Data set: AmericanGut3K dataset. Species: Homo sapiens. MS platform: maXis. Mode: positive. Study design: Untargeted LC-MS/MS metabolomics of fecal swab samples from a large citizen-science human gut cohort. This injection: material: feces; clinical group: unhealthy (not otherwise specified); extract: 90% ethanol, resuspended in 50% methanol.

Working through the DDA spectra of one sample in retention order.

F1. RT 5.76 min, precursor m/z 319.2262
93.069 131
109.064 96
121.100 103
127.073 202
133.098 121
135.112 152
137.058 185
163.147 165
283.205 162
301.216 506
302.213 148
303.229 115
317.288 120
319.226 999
Fragments: 301.216 C20H29O2+, 137.058 C8H9O2+. Ion formula C20H31O3+; adduct and structure open.
Structure candidates for C20H30O3 [M+H]+, most likely first: 4,5alpha-Dihydro-2-(hydroxymethylene)testosterone, CC12CCC3C(CCC4CC(=O)C(=CO)CC43C)C1CCC2O, p=14%; something else, p=86%

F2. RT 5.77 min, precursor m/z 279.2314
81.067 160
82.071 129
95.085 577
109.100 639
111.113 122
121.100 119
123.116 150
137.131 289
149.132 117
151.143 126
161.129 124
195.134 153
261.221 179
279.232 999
Fragment formulas: 261.221 C18H29O+, 137.131 C10H17+, 123.116 C9H15+, 121.100 C9H13+, 109.100 C8H13+, 95.085 C7H11+. Ion formula C18H31O2+; adduct and structure open.

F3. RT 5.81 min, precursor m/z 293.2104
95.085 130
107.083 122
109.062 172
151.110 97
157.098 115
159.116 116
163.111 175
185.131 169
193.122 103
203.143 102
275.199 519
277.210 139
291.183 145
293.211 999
Ion formula C18H29O3+; adduct and structure open.

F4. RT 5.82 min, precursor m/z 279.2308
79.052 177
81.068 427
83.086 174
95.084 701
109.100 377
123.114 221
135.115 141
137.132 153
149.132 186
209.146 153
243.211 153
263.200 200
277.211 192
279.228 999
Ion formula C18H31O2+; adduct and structure open.

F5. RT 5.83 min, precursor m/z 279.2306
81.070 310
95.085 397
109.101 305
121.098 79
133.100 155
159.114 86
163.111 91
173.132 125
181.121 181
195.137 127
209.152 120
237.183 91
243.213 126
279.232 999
Fragments: 181.121 C11H17O2+, 109.101 C8H13+, 95.085 C7H11+, 81.070 C6H9+. Ion formula C18H31O2+; adduct and structure open.

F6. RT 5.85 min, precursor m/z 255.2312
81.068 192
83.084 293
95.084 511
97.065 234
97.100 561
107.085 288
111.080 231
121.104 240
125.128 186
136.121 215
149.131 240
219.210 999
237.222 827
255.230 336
Fragment formulas: 237.222 C16H29O+, 219.210 C16H27+, 97.100 C7H13+, 95.084 C7H11+. Ion formula C16H31O2+; adduct and structure open.

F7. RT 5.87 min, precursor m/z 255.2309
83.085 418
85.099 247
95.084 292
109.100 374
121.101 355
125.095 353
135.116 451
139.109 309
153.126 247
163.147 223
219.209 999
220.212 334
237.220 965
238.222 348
Assigned ions: 237.220 C16H29O+, 219.209 C16H27+, 135.116 C10H15+, 83.085 C6H11+. Ion formula C16H31O2+; adduct and structure open.

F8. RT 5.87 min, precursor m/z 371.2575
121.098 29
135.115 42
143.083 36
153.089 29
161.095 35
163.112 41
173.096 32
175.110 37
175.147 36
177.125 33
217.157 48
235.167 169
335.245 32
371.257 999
Fragments: 235.167 C15H23O2+, 217.157 C15H21O+, 163.112 C11H15O+. Level 3: C24H34O3 | [M+H]+ | CC(CCC(=O)O)C1CCC2C3=CC=C4CC(=O)CCC4(C)C3CCC21C or isomer

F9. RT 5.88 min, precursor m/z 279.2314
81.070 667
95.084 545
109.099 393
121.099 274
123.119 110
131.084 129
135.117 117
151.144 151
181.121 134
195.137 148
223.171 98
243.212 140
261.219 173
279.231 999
Main product ions: 95.084 C7H11+, 81.070 C6H9+. [M+H]+ of C18H30O2. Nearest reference: FA 18:3; the fit is partial. Belongs to fatty acid.

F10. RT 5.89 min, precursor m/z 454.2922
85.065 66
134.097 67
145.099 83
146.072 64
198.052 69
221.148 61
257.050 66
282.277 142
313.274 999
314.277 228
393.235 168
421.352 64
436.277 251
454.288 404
Fragments: 436.277 C21H43NO6P+, 393.235 C19H38O6P+, 313.274 C19H37O3+, 282.277 C18H36NO+. [M+H]+ of LPE 16:0, C21H44NO7P (rule-based lipid annotation). The spectrum gives chain length, not branching or attachment site.

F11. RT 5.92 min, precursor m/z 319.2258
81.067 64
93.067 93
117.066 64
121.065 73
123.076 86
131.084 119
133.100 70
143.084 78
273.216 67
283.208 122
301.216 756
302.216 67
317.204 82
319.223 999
Fragments: 301.216 C20H29O2+, 143.084 C11H11+, 131.084 C10H11+, 121.065 C8H9O+. Ion formula C20H31O3+; adduct and structure open. Likely class: Fatty Acyls.

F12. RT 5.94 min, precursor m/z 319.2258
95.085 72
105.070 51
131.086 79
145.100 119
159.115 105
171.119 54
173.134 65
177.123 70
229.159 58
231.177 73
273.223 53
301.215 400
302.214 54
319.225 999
Fragments: 301.215 C20H29O2+, 229.159 C16H21O+, 159.115 C12H15+, 145.100 C11H13+, 131.086 C10H11+, 95.085 C7H11+. Ion formula C20H31O3+; adduct and structure open.

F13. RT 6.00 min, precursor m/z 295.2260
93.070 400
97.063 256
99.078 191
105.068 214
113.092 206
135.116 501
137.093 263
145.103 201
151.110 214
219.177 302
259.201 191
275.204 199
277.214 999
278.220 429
Ion formula C18H31O3+; adduct and structure open.

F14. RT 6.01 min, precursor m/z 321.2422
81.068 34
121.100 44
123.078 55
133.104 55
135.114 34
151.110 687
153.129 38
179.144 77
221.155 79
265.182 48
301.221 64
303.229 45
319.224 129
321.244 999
Fragments: 265.182 C16H25O3+, 221.155 C14H21O2+, 179.144 C12H19O+, 151.110 C10H15O+. Ion formula C20H33O3+; adduct and structure open.

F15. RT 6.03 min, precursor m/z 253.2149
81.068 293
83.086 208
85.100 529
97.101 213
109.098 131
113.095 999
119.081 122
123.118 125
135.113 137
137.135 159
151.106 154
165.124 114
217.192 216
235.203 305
Ion formula C16H29O2+; adduct and structure open.

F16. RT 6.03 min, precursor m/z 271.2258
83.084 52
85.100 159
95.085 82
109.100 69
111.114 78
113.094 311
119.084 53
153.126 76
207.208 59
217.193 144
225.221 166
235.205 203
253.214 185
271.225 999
Assigned ions: 253.214 C16H29O2+, 235.205 C16H27O+, 225.221 C15H29O+, 113.094 C7H13O+. Ion formula C16H31O3+; adduct and structure open.

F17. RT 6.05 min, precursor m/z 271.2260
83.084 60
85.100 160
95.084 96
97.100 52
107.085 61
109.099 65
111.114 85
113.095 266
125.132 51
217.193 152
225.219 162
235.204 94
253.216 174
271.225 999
Main product ions: 253.216 C16H29O2+, 225.219 C15H29O+, 113.095 C7H13O+, 85.100 C6H13+. Ion formula C16H31O3+; adduct and structure open.

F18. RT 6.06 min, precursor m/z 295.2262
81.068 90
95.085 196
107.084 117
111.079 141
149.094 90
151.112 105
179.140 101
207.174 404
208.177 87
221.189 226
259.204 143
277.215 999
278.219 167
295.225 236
Ion formula C18H31O3+; adduct and structure open.

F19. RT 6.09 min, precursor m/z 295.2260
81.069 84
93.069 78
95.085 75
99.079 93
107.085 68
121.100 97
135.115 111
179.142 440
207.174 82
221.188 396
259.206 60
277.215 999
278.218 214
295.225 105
Neutral losses: H2O (water) to 277.215. C18H30O3, [M+H]+: FA 18:3;O or an isomer (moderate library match). Belongs to fatty acid.

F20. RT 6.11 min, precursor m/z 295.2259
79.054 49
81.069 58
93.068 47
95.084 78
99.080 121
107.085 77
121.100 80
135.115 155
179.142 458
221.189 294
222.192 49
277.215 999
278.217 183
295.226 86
Peaks explained: 277.215 C18H29O2+, 179.142 C12H19O+, 135.115 C10H15+. [M+H]+ of C18H30O3. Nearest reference: FA 18:3;O; the fit is partial. Only the carbons, unsaturation and extra oxygens of the chain are known. (fatty acid)

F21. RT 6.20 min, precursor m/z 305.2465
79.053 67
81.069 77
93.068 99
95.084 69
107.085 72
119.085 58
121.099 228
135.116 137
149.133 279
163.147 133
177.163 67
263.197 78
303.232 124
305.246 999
Main product ions: 149.133 C11H17+, 121.099 C9H13+. Tentative: FA 20:4 (C20H32O2, [M+H]+). The chain is known only by its carbons and double bonds. Belongs to fatty acid.

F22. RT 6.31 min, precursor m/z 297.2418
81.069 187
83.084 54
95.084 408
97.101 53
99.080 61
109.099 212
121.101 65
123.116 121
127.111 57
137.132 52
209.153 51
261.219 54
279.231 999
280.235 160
Main product ions: 279.231 C18H31O2+, 95.084 C7H11+. Ion formula C18H33O3+; adduct and structure open.

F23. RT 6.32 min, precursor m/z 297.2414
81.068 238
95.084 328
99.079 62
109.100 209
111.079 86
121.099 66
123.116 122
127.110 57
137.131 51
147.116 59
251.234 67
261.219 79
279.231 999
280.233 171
Fragments: 279.231 C18H31O2+, 109.100 C8H13+, 95.084 C7H11+, 81.068 C6H9+. Ion formula C18H33O3+; adduct and structure open.

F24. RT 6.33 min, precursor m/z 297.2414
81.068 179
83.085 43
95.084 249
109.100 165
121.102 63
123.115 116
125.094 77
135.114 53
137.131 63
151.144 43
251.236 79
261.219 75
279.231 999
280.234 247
Ion formula C18H33O3+; adduct and structure open.

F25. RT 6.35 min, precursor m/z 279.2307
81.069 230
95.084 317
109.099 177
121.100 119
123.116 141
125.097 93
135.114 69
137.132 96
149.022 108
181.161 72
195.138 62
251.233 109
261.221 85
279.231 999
Fragments: 109.099 C8H13+, 95.084 C7H11+, 81.069 C6H9+. Ion formula C18H31O2+; adduct and structure open. Possibly an in-source product of F22.

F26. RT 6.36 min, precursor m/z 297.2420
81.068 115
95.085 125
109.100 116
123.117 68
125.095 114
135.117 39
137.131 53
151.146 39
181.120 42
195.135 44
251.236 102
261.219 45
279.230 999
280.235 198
Fragments: 279.230 C18H31O2+, 95.085 C7H11+. Ion formula C18H33O3+; adduct and structure open.

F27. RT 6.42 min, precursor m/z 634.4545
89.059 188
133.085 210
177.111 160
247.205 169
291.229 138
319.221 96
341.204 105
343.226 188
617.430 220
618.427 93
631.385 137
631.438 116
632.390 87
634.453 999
Fragments: 617.430 C33H61O10+, 133.085 C6H13O3+. Ion formula C33H64NO10+; adduct and structure open. Likely class: Phenol ethers.

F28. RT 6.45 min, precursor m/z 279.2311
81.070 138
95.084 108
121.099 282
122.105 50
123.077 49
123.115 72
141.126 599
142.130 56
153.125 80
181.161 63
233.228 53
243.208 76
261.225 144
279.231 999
Assigned ions: 141.126 C9H17O+, 121.099 C9H13+. Ion formula C18H31O2+; adduct and structure open.

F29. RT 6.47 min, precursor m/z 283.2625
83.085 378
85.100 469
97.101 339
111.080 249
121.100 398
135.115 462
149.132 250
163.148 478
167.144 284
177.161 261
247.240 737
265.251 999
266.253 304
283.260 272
Main product ions: 265.251 C18H33O+, 247.240 C18H31+, 121.100 C9H13+, 85.100 C6H13+. Ion formula C18H35O2+; adduct and structure open. Likely class: Fatty Acyls.

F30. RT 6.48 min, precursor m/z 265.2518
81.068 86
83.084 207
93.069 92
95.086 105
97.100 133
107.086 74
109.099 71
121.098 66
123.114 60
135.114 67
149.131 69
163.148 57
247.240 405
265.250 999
Ion formula C18H33O+; adduct and structure open. Likely class: Fatty Acyls.

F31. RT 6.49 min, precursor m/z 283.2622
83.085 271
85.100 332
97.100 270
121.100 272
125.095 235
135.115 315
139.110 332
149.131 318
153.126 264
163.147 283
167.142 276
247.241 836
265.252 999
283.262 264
Main product ions: 265.252 C18H33O+, 247.241 C18H31+, 149.131 C11H17+, 139.110 C9H15O+, 135.115 C10H15+, 85.100 C6H13+. Ion formula C18H35O2+; adduct and structure open.

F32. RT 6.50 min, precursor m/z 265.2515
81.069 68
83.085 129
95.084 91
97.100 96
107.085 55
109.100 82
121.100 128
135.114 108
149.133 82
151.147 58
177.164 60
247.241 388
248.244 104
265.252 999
Fragment formulas: 247.241 C18H31+, 121.100 C9H13+, 109.100 C8H13+, 97.100 C7H13+, 95.084 C7H11+, 83.085 C6H11+. Ion formula C18H33O+; adduct and structure open. Likely class: Fatty Acyls.

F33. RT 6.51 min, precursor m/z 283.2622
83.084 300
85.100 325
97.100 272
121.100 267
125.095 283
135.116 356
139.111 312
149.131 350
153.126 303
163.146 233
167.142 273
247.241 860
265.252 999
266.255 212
Fragment formulas: 265.252 C18H33O+, 247.241 C18H31+, 149.131 C11H17+, 135.116 C10H15+. Ion formula C18H35O2+; adduct and structure open.
